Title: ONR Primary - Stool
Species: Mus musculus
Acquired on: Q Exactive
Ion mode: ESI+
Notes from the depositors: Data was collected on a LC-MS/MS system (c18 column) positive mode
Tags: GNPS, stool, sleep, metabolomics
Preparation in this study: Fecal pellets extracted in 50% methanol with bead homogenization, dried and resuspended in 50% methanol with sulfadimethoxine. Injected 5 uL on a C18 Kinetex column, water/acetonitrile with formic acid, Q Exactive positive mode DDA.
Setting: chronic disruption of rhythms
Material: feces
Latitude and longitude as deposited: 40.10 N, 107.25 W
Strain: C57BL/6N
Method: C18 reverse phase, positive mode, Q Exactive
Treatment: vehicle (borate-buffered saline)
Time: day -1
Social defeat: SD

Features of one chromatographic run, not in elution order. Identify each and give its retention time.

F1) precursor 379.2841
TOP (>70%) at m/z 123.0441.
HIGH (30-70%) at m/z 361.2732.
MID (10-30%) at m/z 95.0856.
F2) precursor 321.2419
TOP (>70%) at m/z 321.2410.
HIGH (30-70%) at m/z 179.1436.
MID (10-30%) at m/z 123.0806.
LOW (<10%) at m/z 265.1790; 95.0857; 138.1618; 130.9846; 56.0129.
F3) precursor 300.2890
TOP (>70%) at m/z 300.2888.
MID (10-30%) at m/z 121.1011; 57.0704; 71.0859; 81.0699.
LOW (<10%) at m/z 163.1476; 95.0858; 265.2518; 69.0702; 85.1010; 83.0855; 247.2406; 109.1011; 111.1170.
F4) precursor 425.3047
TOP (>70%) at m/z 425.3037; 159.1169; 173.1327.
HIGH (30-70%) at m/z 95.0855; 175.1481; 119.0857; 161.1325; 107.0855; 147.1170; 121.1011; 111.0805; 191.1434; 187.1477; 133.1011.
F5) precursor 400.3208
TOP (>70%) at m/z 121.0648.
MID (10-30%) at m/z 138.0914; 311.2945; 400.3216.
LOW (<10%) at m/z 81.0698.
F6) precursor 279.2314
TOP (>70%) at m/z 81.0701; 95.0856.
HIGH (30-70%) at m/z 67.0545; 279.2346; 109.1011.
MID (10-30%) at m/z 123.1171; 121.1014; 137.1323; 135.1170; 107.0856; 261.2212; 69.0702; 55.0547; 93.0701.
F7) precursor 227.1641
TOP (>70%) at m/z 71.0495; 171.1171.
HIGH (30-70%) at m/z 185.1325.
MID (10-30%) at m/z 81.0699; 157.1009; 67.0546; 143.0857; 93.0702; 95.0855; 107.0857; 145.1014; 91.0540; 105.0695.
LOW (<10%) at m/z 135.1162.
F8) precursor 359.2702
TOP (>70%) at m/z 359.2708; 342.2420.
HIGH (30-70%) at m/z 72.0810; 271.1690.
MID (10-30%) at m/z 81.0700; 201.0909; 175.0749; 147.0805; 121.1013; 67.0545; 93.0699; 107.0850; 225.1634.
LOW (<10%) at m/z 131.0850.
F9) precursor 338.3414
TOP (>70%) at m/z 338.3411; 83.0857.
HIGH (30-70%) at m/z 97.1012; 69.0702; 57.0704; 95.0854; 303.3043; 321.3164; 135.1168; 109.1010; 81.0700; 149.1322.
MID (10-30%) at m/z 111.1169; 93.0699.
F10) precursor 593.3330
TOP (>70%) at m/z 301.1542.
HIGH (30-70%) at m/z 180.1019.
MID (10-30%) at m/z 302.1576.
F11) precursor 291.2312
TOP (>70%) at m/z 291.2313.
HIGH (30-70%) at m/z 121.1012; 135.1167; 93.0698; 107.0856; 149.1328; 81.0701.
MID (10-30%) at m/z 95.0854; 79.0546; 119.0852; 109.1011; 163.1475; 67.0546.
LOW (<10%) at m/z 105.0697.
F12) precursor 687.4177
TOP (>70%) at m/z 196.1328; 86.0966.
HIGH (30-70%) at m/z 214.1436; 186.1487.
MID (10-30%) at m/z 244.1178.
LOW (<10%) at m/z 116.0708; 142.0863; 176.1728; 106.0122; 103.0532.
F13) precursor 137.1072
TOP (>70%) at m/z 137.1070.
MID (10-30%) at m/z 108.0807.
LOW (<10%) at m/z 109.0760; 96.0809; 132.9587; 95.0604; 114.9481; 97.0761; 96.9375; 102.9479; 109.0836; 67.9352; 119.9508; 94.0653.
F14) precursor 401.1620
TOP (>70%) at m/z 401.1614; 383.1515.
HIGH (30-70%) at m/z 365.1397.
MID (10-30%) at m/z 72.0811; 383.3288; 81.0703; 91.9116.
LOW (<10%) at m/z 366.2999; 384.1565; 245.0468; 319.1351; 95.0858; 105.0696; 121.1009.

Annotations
F1 (379.2841): The ion is C23H39O4+. Eluted at 6.90 min.
Annotated peaks: 95.0856 C7H11+ | 123.0441 C7H7O2+ | 361.2732 C23H37O3+ (H2O lost)
F2 (321.2419): The ion is C20H33O3+. Eluted at 6.42 min.
Annotated peaks: 95.0857 C7H11+ | 123.0806 C8H11O+ | 179.1436 C12H19O+ | 265.1790 C16H25O3+ (C4H8 lost) | 321.2410 C20H33O3+ (precursor)
F3 (300.2890): The ion is C18H38NO2+. Class: Fatty Acyls. Eluted at 5.10 min.
Annotated peaks: 57.0704 C4H9+ | 69.0702 C5H9+ | 71.0859 C5H11+ | 81.0699 C6H9+ | 83.0855 C6H11+ | 85.1010 C6H13+ | 95.0858 C7H11+ | 109.1011 C8H13+ | 111.1170 C8H15+ | 121.1011 C9H13+ | 163.1476 C12H19+ | 265.2518 C18H33O+ (H2O + NH3 lost) | 300.2888 C18H38NO2+ (precursor)
F4 (425.3047): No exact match. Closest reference: a known compound, CC1(C(=O)O)CCC2(C)CCC3(C)C(=C2C1)CC(=O)C1C2(C)CCC(=O)C(C)(C)C2CCC13C ([M+H]+ 469.3312), shifted by -44.0262 (-C2H4O). So [M+H]+ of C28H40O3. The formula is firmer than the structure. Eluted at 4.89 min.
Annotated peaks: 95.0855 C7H11+ | 107.0855 C8H11+ | 119.0857 C9H11+ | 121.1011 C9H13+ | 133.1011 C10H13+ | 147.1170 C11H15+ | 159.1169 C12H15+ | 161.1325 C12H17+ | 173.1327 C13H17+ | 175.1481 C13H19+ | 187.1477 C14H19+ | 425.3037 C28H41O3+ (precursor)
F5 (400.3208): Likely formula C26H41NO2 ([M+H]+, ion C26H42NO2+). Class: Phenols. Eluted at 7.64 min.
Annotated peaks: 81.0698 C6H9+ | 121.0648 C8H9O+ | 138.0914 C8H12NO+ | 311.2945 C20H39O2+ (C6H3N lost) | 400.3216 C26H42NO2+ (precursor)
F6 (279.2314): FA 18:2;O, C18H32O3, [M+H-H2O]+ (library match). The places of the oxygens and of any double bond are not determined. (fatty acid). Eluted at 4.49 min.
Annotated peaks: 55.0547 C4H7+ | 67.0545 C5H7+ | 69.0702 C5H9+ | 81.0701 C6H9+ | 93.0701 C7H9+ | 95.0856 C7H11+ | 107.0856 C8H11+ | 109.1011 C8H13+ | 121.1014 C9H13+ | 123.1171 C9H15+ | 135.1170 C10H15+ | 137.1323 C10H17+ | 261.2212 C18H29O+ (H2O lost) | 279.2346 C18H31O2+ (precursor)
F7 (227.1641): The ion is C13H23O3+. Eluted at 4.96 min.
Annotated peaks: 67.0546 C5H7+ | 71.0495 C4H7O+ | 81.0699 C6H9+ | 91.0540 C7H7+ | 93.0702 C7H9+ | 95.0855 C7H11+ | 105.0695 C8H9+ | 107.0857 C8H11+ | 135.1162 C10H15+ (C3H8O3 lost) | 143.0857 C11H11+ (C2H12O3 lost) | 145.1014 C11H13+ (C2H10O3 lost) | 157.1009 C12H13+ (CH10O3 lost)
F8 (359.2702): Tentative composition C22H35N2O2+. Eluted at 4.32 min.
Annotated peaks: 67.0545 C5H7+ | 72.0810 C4H10N+ | 81.0700 C6H9+ | 93.0699 C7H9+ | 107.0850 C8H11+ | 121.1013 C9H13+ | 131.0850 C10H11+ | 147.0805 C10H11O+ | 175.0749 C11H11O2+ | 201.0909 C13H13O2+ | 225.1634 C17H21+ | 271.1690 C18H23O2+ (C4H12N2 lost) | 342.2420 C22H32NO2+ (NH3 lost) | 359.2708 C22H35N2O2+ (precursor)
F9 (338.3414): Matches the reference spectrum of FA 22:1 amide: C22H43NO, ion [M+H]+. Compound class: fatty acid amide. Eluted at 8.35 min.
Annotated peaks: 57.0704 C4H9+ | 69.0702 C5H9+ | 81.0700 C6H9+ | 83.0857 C6H11+ | 93.0699 C7H9+ | 95.0854 C7H11+ | 97.1012 C7H13+ | 109.1010 C8H13+ | 111.1169 C8H15+ | 135.1168 C10H15+ | 149.1322 C11H17+ | 303.3043 C22H39+ (H2O + NH3 lost) | 321.3164 C22H41O+ (NH3 lost) | 338.3411 C22H44NO+ (precursor)
F10 (593.3330): The ion is C33H45N4O6+. Class: Tetrapyrroles and derivatives. Eluted at 6.64 min.
Annotated peaks: 180.1019 C10H14NO2+ | 301.1542 C17H21N2O3+
F11 (291.2312): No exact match. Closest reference: FA 18:3;O ([M+H-H2O]+ 277.2162), shifted by +14.0157 (+CH2). That gives C19H31O2+. Probably one more CH2 (methylated form or homolog); the site is not known. The link is tentative. Eluted at 7.49 min.
Annotated peaks: 67.0546 C5H7+ | 79.0546 C6H7+ | 81.0701 C6H9+ | 93.0698 C7H9+ | 95.0854 C7H11+ | 105.0697 C8H9+ | 107.0856 C8H11+ | 109.1011 C8H13+ | 119.0852 C9H11+ | 121.1012 C9H13+ | 135.1167 C10H15+ | 149.1328 C11H17+ | 163.1475 C12H19+ | 291.2313 C19H31O2+ (precursor)
F12 (687.4177): Likely formula C33H55N3O11 ([M+NH4]+, ion C33H59N4O11+). Class: Peptidomimetics. Eluted at 6.07 min.
Annotated peaks: 86.0966 C5H12N+ | 116.0708 C5H10NO2+ | 142.0863 C7H12NO2+ | 186.1487 C10H20NO2+ | 196.1328 C11H18NO2+ | 214.1436 C11H20NO3+ | 244.1178 C11H18NO5+
Ranked candidates for C33H55N3O11 [M+NH4]+: CC(C)C1OC(=O)C(C(C)C)N(C)C(=O)C(C(C)C)OC(=O)C(C(C)C(=O)O)N(C)C(=O)C(C(C)C)OC(=O)C(C(C)C)N(C)C1=O (in silico), p=0.20 | CC(C)C1OC(=O)C(C(C)C)N(C)C(=O)C(C(C)C)OC(=O)C(C(C)C)N(C)C(=O)C(C(C)C(=O)O)OC(=O)C(C(C)C)N(C)C1=O (in silico), p=0.03 | something else, p=0.77
F13 (137.1072): The ion is C8H13N2+. Eluted at 11.79 min.
Annotated peaks: 94.0653 C6H8N+ (C2H5N lost) | 95.0604 C5H7N2+ (C3H6 lost) | 96.0809 C6H10N+ (C2H3N lost) | 97.0761 C5H9N2+ (C3H4 lost) | 108.0807 C7H10N+ (CH3N lost) | 109.0760 C6H9N2+ (C2H4 lost) | 137.1070 C8H13N2+ (precursor)
F14 (401.1620): C20H22FN4O4+ fits the precursor and fragments; [M+H]+ of C20H21FN4O4. Structure not assigned. Eluted at 4.29 min.
Annotated peaks: 72.0811 C4H10N+ | 81.0703 C6H9+ | 95.0858 C7H11+ | 105.0696 C8H9+ | 121.1009 C9H13+ | 245.0468 C11H6FN4O2+ | 365.1397 C20H18FN4O2+ (2 H2O lost) | 383.1515 C20H20FN4O3+ (H2O lost) | 401.1614 C20H22FN4O4+ (precursor)
